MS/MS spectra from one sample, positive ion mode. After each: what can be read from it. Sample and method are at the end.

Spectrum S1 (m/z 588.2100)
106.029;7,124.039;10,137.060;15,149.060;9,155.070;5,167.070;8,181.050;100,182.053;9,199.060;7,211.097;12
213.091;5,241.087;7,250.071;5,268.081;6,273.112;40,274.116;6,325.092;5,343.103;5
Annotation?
Not annotated. Elutes at 118 s.

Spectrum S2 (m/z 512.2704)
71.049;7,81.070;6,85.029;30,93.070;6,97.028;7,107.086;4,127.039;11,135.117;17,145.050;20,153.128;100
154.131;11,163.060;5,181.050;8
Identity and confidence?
Ion C22H42NO12+, likely [M+NH4]+ of C22H38O12; structure open. Elutes at 123 s.
Fragment ions: 71.049 = C4H7O+; 81.070 = C6H9+; 85.029 = C4H5O2+; 93.070 = C7H9+; 97.028 = C5H5O2+; 107.086 = C8H11+; 127.039 = C6H7O3+; 135.117 = C10H15+; 145.050 = C6H9O4+; 153.128 = C10H17O+; 163.060 = C6H11O5+; 181.050 = C9H9O4+

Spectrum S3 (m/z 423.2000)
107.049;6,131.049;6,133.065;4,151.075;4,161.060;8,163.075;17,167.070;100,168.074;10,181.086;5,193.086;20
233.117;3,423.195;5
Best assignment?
Ion formula C22H31O8+; adduct and structure open. May be an in-source fragment. Elutes at 131 s.
Fragment ions: 107.049 = C7H7O+; 131.049 = C9H7O+; 161.060 = C10H9O2+; 163.075 = C10H11O2+; 167.070 = C9H11O3+; 181.086 = C10H13O3+; 193.086 = C11H13O3+

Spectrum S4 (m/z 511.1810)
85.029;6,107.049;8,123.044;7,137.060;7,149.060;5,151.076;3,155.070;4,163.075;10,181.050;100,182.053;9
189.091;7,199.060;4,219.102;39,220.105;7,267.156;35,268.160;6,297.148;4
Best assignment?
Ion C24H31O12+, likely [M+H]+ of C24H30O12; structure open. Likely class: Tannins. Elutes at 131 s.
Fragment ions: 85.029 = C4H5O2+; 107.049 = C7H7O+; 123.044 = C7H7O2+; 137.060 = C8H9O2+; 149.060 = C9H9O2+; 155.070 = C8H11O3+; 163.075 = C10H11O2+; 181.050 = C9H9O4+; 189.091 = C12H13O2+; 199.060 = C9H11O5+; 219.102 = C13H15O3+

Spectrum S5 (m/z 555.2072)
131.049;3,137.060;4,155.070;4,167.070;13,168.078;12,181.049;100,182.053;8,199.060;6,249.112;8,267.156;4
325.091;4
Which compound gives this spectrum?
Ion C26H35O13+, likely [M+H]+ of C26H34O13; structure open. Elutes at 132 s.
Ranked candidates for C26H34O13 [M+H]+: COc1cc(C(=O)OCC2OC(Oc3c(OC)cc(CCCO)cc3OC)C(O)C(O)C2O)cc(OC)c1O (in silico) 0.13; other 0.87
Fragment ions: 137.060 = C8H9O2+; 167.070 = C9H11O3+; 168.078 = C9H12O3+•; 181.049 = C9H9O4+; 199.060 = C9H11O5+; 249.112 = C14H17O4+

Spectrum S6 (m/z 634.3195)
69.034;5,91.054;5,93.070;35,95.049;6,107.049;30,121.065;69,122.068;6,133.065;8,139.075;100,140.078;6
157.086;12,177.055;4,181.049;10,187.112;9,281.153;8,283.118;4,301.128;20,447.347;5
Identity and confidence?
Ion C33H48NO11+, likely [M+NH4]+ of C33H44O11; structure open. Elutes at 160 s.
Fragment ions: 69.034 = C4H5O+; 91.054 = C7H7+; 93.070 = C7H9+; 95.049 = C6H7O+; 107.049 = C7H7O+; 121.065 = C8H9O+; 133.065 = C9H9O+; 139.075 = C8H11O2+; 157.086 = C8H13O3+; 177.055 = C10H9O3+; 181.049 = C9H9O4+; 187.112 = C13H15O+; 281.153 = C19H21O2+; 283.118 = C14H19O6+; 301.128 = C14H21O7+

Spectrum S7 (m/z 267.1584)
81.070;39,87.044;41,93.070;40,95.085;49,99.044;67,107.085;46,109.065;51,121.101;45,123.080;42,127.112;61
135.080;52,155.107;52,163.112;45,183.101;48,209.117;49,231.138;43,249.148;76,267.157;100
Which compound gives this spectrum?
No annotation. Elutes at 162 s.

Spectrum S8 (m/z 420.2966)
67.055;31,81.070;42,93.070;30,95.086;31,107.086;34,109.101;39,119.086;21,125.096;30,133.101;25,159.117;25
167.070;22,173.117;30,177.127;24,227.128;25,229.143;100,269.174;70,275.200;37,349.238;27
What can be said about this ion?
Ion C21H42NO7+, likely [M+NH4]+ of C21H38O7; structure open. Elutes at 163 s.
Fragment ions: 67.055 = C5H7+; 81.070 = C6H9+; 93.070 = C7H9+; 95.086 = C7H11+; 107.086 = C8H11+; 109.101 = C8H13+; 119.086 = C9H11+; 133.101 = C10H13+; 159.117 = C12H15+; 167.070 = C9H11O3+; 173.117 = C9H17O3+; 177.127 = C12H17O+; 227.128 = C12H19O4+; 229.143 = C12H21O4+; 275.200 = C18H27O2+; 349.238 = C21H33O4+ (H9NO3 lost)

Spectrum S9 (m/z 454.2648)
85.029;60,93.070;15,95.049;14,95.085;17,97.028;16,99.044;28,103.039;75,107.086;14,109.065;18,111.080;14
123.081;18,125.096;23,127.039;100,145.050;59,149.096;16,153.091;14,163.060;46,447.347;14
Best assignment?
Ion C20H40NO10+, likely [M+NH4]+ of C20H36O10; structure open. Elutes at 168 s.
Fragment ions: 85.029 = C4H5O2+; 93.070 = C7H9+; 95.049 = C6H7O+; 95.085 = C7H11+; 97.028 = C5H5O2+; 99.044 = C5H7O2+; 103.039 = C4H7O3+; 107.086 = C8H11+; 109.065 = C7H9O+; 111.080 = C7H11O+; 127.039 = C6H7O3+; 145.050 = C6H9O4+; 149.096 = C10H13O+; 153.091 = C9H13O2+; 163.060 = C6H11O5+

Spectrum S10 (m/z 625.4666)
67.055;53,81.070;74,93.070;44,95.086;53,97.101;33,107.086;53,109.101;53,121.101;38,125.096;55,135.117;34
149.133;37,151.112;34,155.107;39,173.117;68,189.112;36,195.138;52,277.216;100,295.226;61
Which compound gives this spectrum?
Ion formula C36H65O8+; adduct and structure open. Elutes at 180 s.
Fragment ions: 67.055 = C5H7+; 81.070 = C6H9+; 93.070 = C7H9+; 95.086 = C7H11+; 97.101 = C7H13+; 107.086 = C8H11+; 109.101 = C8H13+; 135.117 = C10H15+; 149.133 = C11H17+; 151.112 = C10H15O+; 155.107 = C9H15O2+; 173.117 = C9H17O3+; 189.112 = C9H17O4+; 195.138 = C12H19O2+; 277.216 = C18H29O2+; 295.226 = C18H31O3+

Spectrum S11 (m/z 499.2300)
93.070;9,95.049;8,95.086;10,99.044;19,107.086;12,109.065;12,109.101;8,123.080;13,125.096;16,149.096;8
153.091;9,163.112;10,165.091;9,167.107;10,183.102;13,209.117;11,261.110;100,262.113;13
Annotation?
Ion C26H36NaO8+, likely [2M+Na]+ of C13H18O4; structure open. Another ion of the same compound would help confirm this. Elutes at 182 s.
Fragment ions: 93.070 = C7H9+; 95.049 = C6H7O+; 95.086 = C7H11+; 99.044 = C5H7O2+; 107.086 = C8H11+; 109.065 = C7H9O+; 109.101 = C8H13+; 149.096 = C10H13O+; 153.091 = C9H13O2+; 163.112 = C11H15O+; 165.091 = C10H13O2+; 167.107 = C10H15O2+; 183.102 = C10H15O3+; 209.117 = C12H17O3+; 261.110 = C13H18NaO4+

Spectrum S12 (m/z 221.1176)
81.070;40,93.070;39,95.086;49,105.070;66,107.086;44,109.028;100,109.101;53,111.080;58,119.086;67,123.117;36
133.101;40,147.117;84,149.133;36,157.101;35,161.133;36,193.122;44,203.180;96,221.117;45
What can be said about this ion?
Ion formula C13H17O3+; adduct and structure open. Elutes at 185 s.
Fragment ions: 81.070 = C6H9+; 93.070 = C7H9+; 95.086 = C7H11+; 105.070 = C8H9+; 107.086 = C8H11+; 109.028 = C6H5O2+; 109.101 = C8H13+; 111.080 = C7H11O+; 119.086 = C9H11+; 123.117 = C9H15+ (C4H2O3 lost); 133.101 = C10H13+ (C3H4O3 lost); 147.117 = C11H15+ (C2H2O3 lost); 149.133 = C11H17+ (C2O3 lost); 157.101 = C12H13+ (CH2O2 + H2O lost); 193.122 = C12H17O2+ (CO lost); 221.117 = precursor

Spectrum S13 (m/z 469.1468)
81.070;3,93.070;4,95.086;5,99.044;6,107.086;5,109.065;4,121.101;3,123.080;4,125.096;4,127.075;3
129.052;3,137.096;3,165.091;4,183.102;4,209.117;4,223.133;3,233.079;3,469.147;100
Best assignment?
Ion C23H26NaO9+, likely [M+Na]+ of C23H26O9; structure open. Likely class: Benzene and substituted derivatives. Another ion of the same compound would help confirm this. Elutes at 198 s.
Fragment ions: 81.070 = C6H9+; 93.070 = C7H9+; 95.086 = C7H11+; 99.044 = C5H7O2+; 107.086 = C8H11+; 109.065 = C7H9O+; 127.075 = C7H11O2+; 129.052 = C4H10NaO3+; 137.096 = C9H13O+; 165.091 = C10H13O2+; 183.102 = C10H15O3+; 209.117 = C12H17O3+; 223.133 = C13H19O3+; 233.079 = C11H14NaO4+; 469.147 = precursor

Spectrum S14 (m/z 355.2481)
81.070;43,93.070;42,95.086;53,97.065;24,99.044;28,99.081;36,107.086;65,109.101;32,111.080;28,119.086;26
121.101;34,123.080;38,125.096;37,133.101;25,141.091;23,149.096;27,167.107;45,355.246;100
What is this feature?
Best ion formula, uncertain: C20H35O5+. Elutes at 204 s.
Fragment ions: 81.070 = C6H9+; 93.070 = C7H9+; 95.086 = C7H11+; 97.065 = C6H9O+; 99.044 = C5H7O2+; 99.081 = C6H11O+; 107.086 = C8H11+; 109.101 = C8H13+; 111.080 = C7H11O+; 119.086 = C9H11+; 133.101 = C10H13+; 141.091 = C8H13O2+; 149.096 = C10H13O+; 167.107 = C10H15O2+; 355.246 = precursor

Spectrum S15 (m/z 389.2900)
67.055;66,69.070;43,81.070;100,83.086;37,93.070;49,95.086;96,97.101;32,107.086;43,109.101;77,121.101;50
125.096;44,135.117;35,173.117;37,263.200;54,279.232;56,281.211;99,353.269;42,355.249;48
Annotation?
Ion C21H41O6+, likely [M+H]+ of C21H40O6; structure open. Elutes at 211 s.
Fragment ions: 67.055 = C5H7+; 69.070 = C5H9+; 81.070 = C6H9+; 83.086 = C6H11+; 93.070 = C7H9+; 95.086 = C7H11+; 97.101 = C7H13+; 107.086 = C8H11+; 109.101 = C8H13+; 135.117 = C10H15+; 173.117 = C9H17O3+; 279.232 = C18H31O2+; 353.269 = C21H37O4+ (2 H2O lost); 355.249 = C20H35O5+ (CH6O lost)

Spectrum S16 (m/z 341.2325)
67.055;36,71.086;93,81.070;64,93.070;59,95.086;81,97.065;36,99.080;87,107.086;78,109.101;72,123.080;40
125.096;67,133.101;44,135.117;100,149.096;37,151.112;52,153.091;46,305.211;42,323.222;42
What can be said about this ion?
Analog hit: FA 18:2;O | [M+H]+ | delta +43.9898 | +CO2. So [M+H]+ of C19H32O5. The formula is firmer than the structure. Elutes at 219 s.
Fragment ions: 67.055 = C5H7+; 71.086 = C5H11+; 81.070 = C6H9+; 93.070 = C7H9+; 95.086 = C7H11+; 97.065 = C6H9O+; 99.080 = C6H11O+; 107.086 = C8H11+; 109.101 = C8H13+; 133.101 = C10H13+; 135.117 = C10H15+; 153.091 = C9H13O2+; 305.211 = C19H29O3+ (2 H2O lost); 323.222 = C19H31O4+ (H2O lost)

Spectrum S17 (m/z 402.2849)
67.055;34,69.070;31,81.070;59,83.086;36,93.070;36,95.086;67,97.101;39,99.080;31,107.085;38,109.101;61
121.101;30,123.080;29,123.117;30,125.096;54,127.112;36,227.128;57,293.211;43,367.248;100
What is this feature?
Ion C21H40NO6+, likely [M+NH4]+ of C21H36O6; structure open. Elutes at 239 s.
Fragment ions: 67.055 = C5H7+; 69.070 = C5H9+; 81.070 = C6H9+; 83.086 = C6H11+; 93.070 = C7H9+; 95.086 = C7H11+; 97.101 = C7H13+; 99.080 = C6H11O+; 107.085 = C8H11+; 109.101 = C8H13+; 123.117 = C9H15+; 127.112 = C8H15O+; 227.128 = C12H19O4+; 293.211 = C18H29O3+; 367.248 = C21H35O5+ (H2O + NH3 lost)

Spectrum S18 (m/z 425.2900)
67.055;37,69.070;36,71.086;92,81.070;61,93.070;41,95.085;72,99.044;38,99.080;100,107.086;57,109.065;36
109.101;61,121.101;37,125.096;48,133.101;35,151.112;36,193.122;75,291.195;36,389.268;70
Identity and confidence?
Ion formula C24H41O6+; adduct and structure open. Elutes at 247 s.
Fragment ions: 67.055 = C5H7+; 69.070 = C5H9+; 71.086 = C5H11+; 81.070 = C6H9+; 93.070 = C7H9+; 95.085 = C7H11+; 99.044 = C5H7O2+; 99.080 = C6H11O+; 107.086 = C8H11+; 109.065 = C7H9O+; 109.101 = C8H13+; 133.101 = C10H13+; 151.112 = C10H15O+; 193.122 = C12H17O2+; 291.195 = C18H27O3+; 389.268 = C24H37O4+ (2 H2O lost)

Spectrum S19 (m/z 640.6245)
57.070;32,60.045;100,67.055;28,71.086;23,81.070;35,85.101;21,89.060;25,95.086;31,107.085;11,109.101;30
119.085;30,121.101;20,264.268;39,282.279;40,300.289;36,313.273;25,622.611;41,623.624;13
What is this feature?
Ion C40H82NO4+, likely [M+H]+ of C40H81NO4; structure open. Elutes at 345 s.
Fragment ions: 57.070 = C4H9+; 60.045 = C2H6NO+; 67.055 = C5H7+; 71.086 = C5H11+; 81.070 = C6H9+; 85.101 = C6H13+; 95.086 = C7H11+; 107.085 = C8H11+; 109.101 = C8H13+; 119.085 = C9H11+; 264.268 = C18H34N+; 282.279 = C18H36NO+; 300.289 = C18H38NO2+; 313.273 = C19H37O3+; 622.611 = C40H80NO3+ (H2O lost)

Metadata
Source: Homo sapiens
MS platform: Q Exactive
Run details: time: day 1; material: arm skin swab; extract: ethanol-water (9:1); method: C18 reverse phase, positive ESI, Q Exactive
Repository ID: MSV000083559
